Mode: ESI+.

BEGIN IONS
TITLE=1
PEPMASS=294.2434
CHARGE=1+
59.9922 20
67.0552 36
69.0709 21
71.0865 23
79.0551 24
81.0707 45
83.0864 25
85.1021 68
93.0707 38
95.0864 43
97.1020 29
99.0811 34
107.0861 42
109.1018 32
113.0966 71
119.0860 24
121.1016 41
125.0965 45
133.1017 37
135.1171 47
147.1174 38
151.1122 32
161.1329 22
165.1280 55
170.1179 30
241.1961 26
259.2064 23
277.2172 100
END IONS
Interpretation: Tentative composition C18H32NO2+. Collision energy 30.
Fragment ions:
  67.0552: C5H7+
  69.0709: C5H9+
  71.0865: C5H11+
  79.0551: C6H7+
  81.0707: C6H9+
  83.0864: C6H11+
  85.1021: C6H13+
  93.0707: C7H9+
  95.0864: C7H11+
  97.1020: C7H13+
  99.0811: C6H11O+
  107.0861: C8H11+
  109.1018: C8H13+
  113.0966: C7H13O+
  119.0860: C9H11+
  121.1016: C9H13+
  125.0965: C8H13O+
  133.1017: C10H13+
  135.1171: C10H15+
  147.1174: C11H15+
  151.1122: C10H15O+
  161.1329: C12H17+
  165.1280: C11H17O+
  170.1179: C9H16NO2+
  241.1961: C18H25+ (loss of 2 H2O + NH3)
  259.2064: C18H27O+ (loss of H2O + NH3)
  277.2172: C18H29O2+ (loss of NH3)

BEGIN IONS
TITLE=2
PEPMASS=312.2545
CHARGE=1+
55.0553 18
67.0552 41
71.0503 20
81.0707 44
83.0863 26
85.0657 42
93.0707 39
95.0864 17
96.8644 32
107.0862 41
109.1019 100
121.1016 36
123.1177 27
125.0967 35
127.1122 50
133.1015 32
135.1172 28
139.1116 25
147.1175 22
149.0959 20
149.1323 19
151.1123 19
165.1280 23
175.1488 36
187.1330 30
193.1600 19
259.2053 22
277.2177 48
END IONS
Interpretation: Ion formula C18H34NO3+; adduct and structure open. Collision energy 30.
Fragment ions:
  55.0553: C4H7+
  67.0552: C5H7+
  71.0503: C4H7O+
  81.0707: C6H9+
  83.0863: C6H11+
  85.0657: C5H9O+
  93.0707: C7H9+
  95.0864: C7H11+
  107.0862: C8H11+
  109.1019: C8H13+
  121.1016: C9H13+
  123.1177: C9H15+
  125.0967: C8H13O+
  127.1122: C8H15O+
  133.1015: C10H13+
  135.1172: C10H15+
  139.1116: C9H15O+
  147.1175: C11H15+
  149.1323: C11H17+
  151.1123: C10H15O+
  165.1280: C11H17O+
  187.1330: C10H19O3+
  193.1600: C13H21O+
  277.2177: C18H29O2+ (loss of H2O + NH3)

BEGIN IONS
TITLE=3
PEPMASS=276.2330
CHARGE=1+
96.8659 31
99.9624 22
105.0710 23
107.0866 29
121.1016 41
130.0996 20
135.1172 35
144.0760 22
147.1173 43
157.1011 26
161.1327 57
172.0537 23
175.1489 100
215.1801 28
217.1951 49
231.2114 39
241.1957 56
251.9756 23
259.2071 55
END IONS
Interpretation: Ion formula C18H30NO+; adduct and structure open. Collision energy 30.
Fragment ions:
  105.0710: C8H9+
  107.0866: C8H11+
  121.1016: C9H13+
  135.1172: C10H15+
  147.1173: C11H15+
  161.1327: C12H17+
  175.1489: C13H19+
  215.1801: C16H23+ (loss of C2H7NO)
  231.2114: C17H27+ (loss of CH3NO)
  241.1957: C18H25+ (loss of H2O + NH3)
  259.2071: C18H27O+ (loss of NH3)

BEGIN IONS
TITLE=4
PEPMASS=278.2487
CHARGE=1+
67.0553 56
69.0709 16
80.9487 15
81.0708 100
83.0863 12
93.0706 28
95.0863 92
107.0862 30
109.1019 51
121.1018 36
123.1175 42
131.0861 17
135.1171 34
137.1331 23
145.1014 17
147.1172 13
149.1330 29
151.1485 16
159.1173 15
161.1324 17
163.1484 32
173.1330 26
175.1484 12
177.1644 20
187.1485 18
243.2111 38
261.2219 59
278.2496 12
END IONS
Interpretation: Ion formula C18H32NO+; adduct and structure open. Collision energy 30.
Fragment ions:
  67.0553: C5H7+
  69.0709: C5H9+
  81.0708: C6H9+
  83.0863: C6H11+
  93.0706: C7H9+
  95.0863: C7H11+
  107.0862: C8H11+
  109.1019: C8H13+
  121.1018: C9H13+
  123.1175: C9H15+
  131.0861: C10H11+
  135.1171: C10H15+
  137.1331: C10H17+
  145.1014: C11H13+
  147.1172: C11H15+
  149.1330: C11H17+
  151.1485: C11H19+
  161.1324: C12H17+
  163.1484: C12H19+
  175.1484: C13H19+
  177.1644: C13H21+
  243.2111: C18H27+ (loss of H2O + NH3)
  261.2219: C18H29O+ (loss of NH3)
  278.2496: C18H32NO+ precursor

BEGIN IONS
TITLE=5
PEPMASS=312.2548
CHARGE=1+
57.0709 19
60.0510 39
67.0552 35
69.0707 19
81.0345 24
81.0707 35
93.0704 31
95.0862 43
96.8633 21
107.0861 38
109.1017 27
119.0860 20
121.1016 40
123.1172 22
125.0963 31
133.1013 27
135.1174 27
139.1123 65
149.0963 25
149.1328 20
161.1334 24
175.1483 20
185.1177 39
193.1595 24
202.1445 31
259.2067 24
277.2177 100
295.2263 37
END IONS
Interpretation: Ion formula C18H34NO3+; adduct and structure open. Collision energy 30.
Fragment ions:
  57.0709: C4H9+
  67.0552: C5H7+
  69.0707: C5H9+
  81.0345: C5H5O+
  81.0707: C6H9+
  93.0704: C7H9+
  95.0862: C7H11+
  107.0861: C8H11+
  109.1017: C8H13+
  119.0860: C9H11+
  121.1016: C9H13+
  123.1172: C9H15+
  125.0963: C8H13O+
  133.1013: C10H13+
  135.1174: C10H15+
  139.1123: C9H15O+
  149.0963: C10H13O+
  149.1328: C11H17+
  161.1334: C12H17+
  185.1177: C10H17O3+
  193.1595: C13H21O+
  202.1445: C10H20NO3+
  259.2067: C18H27O+ (loss of 2 H2O + NH3)
  277.2177: C18H29O2+ (loss of H2O + NH3)

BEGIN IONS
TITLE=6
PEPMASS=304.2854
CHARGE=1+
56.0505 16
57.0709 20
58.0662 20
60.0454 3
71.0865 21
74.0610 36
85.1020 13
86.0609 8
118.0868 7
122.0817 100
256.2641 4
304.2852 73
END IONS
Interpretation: Ion formula C17H38NO3+; adduct and structure open. Collision energy 30.
Fragment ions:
  56.0505: C3H6N+
  57.0709: C4H9+
  58.0662: C3H8N+
  71.0865: C5H11+
  74.0610: C3H8NO+
  85.1020: C6H13+
  86.0609: C4H8NO+
  118.0868: C5H12NO2+
  122.0817: C4H12NO3+
  256.2641: C16H34NO+ (loss of CH4O2)
  304.2852: C17H38NO3+ precursor

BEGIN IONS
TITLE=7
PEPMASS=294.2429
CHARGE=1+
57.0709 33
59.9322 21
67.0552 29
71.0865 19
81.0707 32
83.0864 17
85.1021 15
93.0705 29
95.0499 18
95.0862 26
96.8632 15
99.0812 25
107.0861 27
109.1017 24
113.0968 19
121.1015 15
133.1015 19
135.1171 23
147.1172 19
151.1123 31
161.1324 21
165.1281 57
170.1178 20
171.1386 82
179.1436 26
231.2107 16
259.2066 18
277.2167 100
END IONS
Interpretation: Ion formula C18H32NO2+; adduct and structure open. Collision energy 30.
Fragment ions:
  57.0709: C4H9+
  67.0552: C5H7+
  71.0865: C5H11+
  81.0707: C6H9+
  83.0864: C6H11+
  85.1021: C6H13+
  93.0705: C7H9+
  95.0499: C6H7O+
  95.0862: C7H11+
  99.0812: C6H11O+
  107.0861: C8H11+
  109.1017: C8H13+
  113.0968: C7H13O+
  121.1015: C9H13+
  133.1015: C10H13+
  135.1171: C10H15+
  147.1172: C11H15+
  151.1123: C10H15O+
  161.1324: C12H17+
  165.1281: C11H17O+
  170.1178: C9H16NO2+
  171.1386: C10H19O2+
  179.1436: C12H19O+
  259.2066: C18H27O+ (loss of H2O + NH3)
  277.2167: C18H29O2+ (loss of NH3)

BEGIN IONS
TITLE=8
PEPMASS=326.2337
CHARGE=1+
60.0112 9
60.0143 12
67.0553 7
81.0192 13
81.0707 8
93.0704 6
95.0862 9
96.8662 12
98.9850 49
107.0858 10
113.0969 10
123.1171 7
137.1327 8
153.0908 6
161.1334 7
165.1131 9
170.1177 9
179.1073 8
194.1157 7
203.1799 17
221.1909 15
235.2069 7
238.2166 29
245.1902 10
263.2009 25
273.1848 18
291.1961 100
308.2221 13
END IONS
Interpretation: Ion formula C18H32NO4+; adduct and structure open. Collision energy 30.
Fragment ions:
  67.0553: C5H7+
  81.0192: CH5O4+
  81.0707: C6H9+
  93.0704: C7H9+
  95.0862: C7H11+
  107.0858: C8H11+
  113.0969: C7H13O+
  123.1171: C9H15+
  137.1327: C10H17+
  161.1334: C12H17+
  165.1131: C7H17O4+
  170.1177: C9H16NO2+
  179.1073: C11H15O2+
  203.1799: C15H23+
  221.1909: C15H25O+
  235.2069: C16H27O+ (loss of C2H5NO3)
  263.2009: C17H27O2+ (loss of CH5NO2)
  291.1961: C18H27O3+ (loss of H2O + NH3)

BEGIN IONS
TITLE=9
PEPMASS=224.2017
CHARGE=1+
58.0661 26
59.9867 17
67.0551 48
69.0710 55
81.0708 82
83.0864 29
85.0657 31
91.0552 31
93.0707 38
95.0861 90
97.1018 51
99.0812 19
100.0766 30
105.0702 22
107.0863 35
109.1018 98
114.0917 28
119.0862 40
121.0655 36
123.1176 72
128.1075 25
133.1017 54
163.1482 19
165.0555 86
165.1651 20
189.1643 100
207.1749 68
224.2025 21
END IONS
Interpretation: Ion formula C14H26NO+; adduct and structure open. Collision energy 30.
Fragment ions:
  58.0661: C3H8N+
  67.0551: C5H7+
  69.0710: C5H9+
  81.0708: C6H9+
  83.0864: C6H11+
  85.0657: C5H9O+
  91.0552: C7H7+
  93.0707: C7H9+
  95.0861: C7H11+
  97.1018: C7H13+
  99.0812: C6H11O+
  100.0766: C5H10NO+
  105.0702: C8H9+
  107.0863: C8H11+
  109.1018: C8H13+
  114.0917: C6H12NO+
  119.0862: C9H11+
  121.0655: C8H9O+
  123.1176: C9H15+
  128.1075: C7H14NO+ (loss of C7H12)
  163.1482: C12H19+ (loss of C2H7NO)
  165.1651: C12H21+ (loss of C2H5NO)
  189.1643: C14H21+ (loss of H2O + NH3)
  207.1749: C14H23O+ (loss of NH3)
  224.2025: C14H26NO+ precursor

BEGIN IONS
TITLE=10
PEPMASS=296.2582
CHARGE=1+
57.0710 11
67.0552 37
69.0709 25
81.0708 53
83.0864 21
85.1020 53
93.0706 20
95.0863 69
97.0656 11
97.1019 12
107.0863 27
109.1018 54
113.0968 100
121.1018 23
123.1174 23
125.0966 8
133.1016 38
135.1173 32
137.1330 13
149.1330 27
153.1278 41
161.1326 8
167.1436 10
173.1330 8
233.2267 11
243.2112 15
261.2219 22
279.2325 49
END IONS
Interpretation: Ion formula C18H34NO2+; adduct and structure open. Collision energy 30.
Fragment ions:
  57.0710: C4H9+
  67.0552: C5H7+
  69.0709: C5H9+
  81.0708: C6H9+
  83.0864: C6H11+
  85.1020: C6H13+
  93.0706: C7H9+
  95.0863: C7H11+
  97.0656: C6H9O+
  97.1019: C7H13+
  107.0863: C8H11+
  109.1018: C8H13+
  113.0968: C7H13O+
  121.1018: C9H13+
  123.1174: C9H15+
  125.0966: C8H13O+
  133.1016: C10H13+
  135.1173: C10H15+
  137.1330: C10H17+
  149.1330: C11H17+
  153.1278: C10H17O+
  161.1326: C12H17+
  167.1436: C11H19O+
  233.2267: C17H29+ (loss of CH5NO2)
  243.2112: C18H27+ (loss of 2 H2O + NH3)
  261.2219: C18H29O+ (loss of H2O + NH3)
  279.2325: C18H31O2+ (loss of NH3)

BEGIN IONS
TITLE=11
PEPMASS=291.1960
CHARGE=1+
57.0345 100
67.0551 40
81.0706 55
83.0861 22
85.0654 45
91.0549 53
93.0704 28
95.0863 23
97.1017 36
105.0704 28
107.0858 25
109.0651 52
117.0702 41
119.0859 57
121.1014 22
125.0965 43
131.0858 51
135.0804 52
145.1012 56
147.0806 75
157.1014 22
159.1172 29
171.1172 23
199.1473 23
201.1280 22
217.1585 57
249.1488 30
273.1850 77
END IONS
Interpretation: Ion formula C18H27O3+; adduct and structure open. Collision energy 30.
Fragment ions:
  57.0345: C3H5O+
  67.0551: C5H7+
  81.0706: C6H9+
  83.0861: C6H11+
  85.0654: C5H9O+
  91.0549: C7H7+
  93.0704: C7H9+
  95.0863: C7H11+
  97.1017: C7H13+
  105.0704: C8H9+
  107.0858: C8H11+
  109.0651: C7H9O+
  117.0702: C9H9+
  119.0859: C9H11+
  121.1014: C9H13+
  125.0965: C8H13O+
  131.0858: C10H11+
  135.0804: C9H11O+
  145.1012: C11H13+
  147.0806: C10H11O+
  157.1014: C12H13+
  159.1172: C12H15+
  171.1172: C13H15+
  201.1280: C14H17O+ (loss of C4H10O2)

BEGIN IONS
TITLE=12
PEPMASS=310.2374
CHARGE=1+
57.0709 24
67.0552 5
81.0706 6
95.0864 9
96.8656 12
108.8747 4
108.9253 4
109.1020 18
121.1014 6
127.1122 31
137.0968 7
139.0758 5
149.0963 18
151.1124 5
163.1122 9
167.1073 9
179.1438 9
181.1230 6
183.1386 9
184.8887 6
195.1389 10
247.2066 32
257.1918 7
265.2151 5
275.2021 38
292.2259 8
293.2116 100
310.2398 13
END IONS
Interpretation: Ion formula C18H32NO3+; adduct and structure open. Collision energy 30.
Fragment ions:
  57.0709: C4H9+
  67.0552: C5H7+
  81.0706: C6H9+
  95.0864: C7H11+
  109.1020: C8H13+
  121.1014: C9H13+
  127.1122: C8H15O+
  137.0968: C9H13O+
  139.0758: C8H11O2+
  149.0963: C10H13O+
  151.1124: C10H15O+
  163.1122: C11H15O+
  167.1073: C10H15O2+
  179.1438: C12H19O+
  181.1230: C11H17O2+
  183.1386: C11H19O2+
  195.1389: C12H19O2+
  247.2066: C17H27O+ (loss of CH5NO2)
  257.1918: C18H25O+ (loss of 2 H2O + NH3)
  275.2021: C18H27O2+ (loss of H2O + NH3)
  293.2116: C18H29O3+ (loss of NH3)
  310.2398: C18H32NO3+ precursor
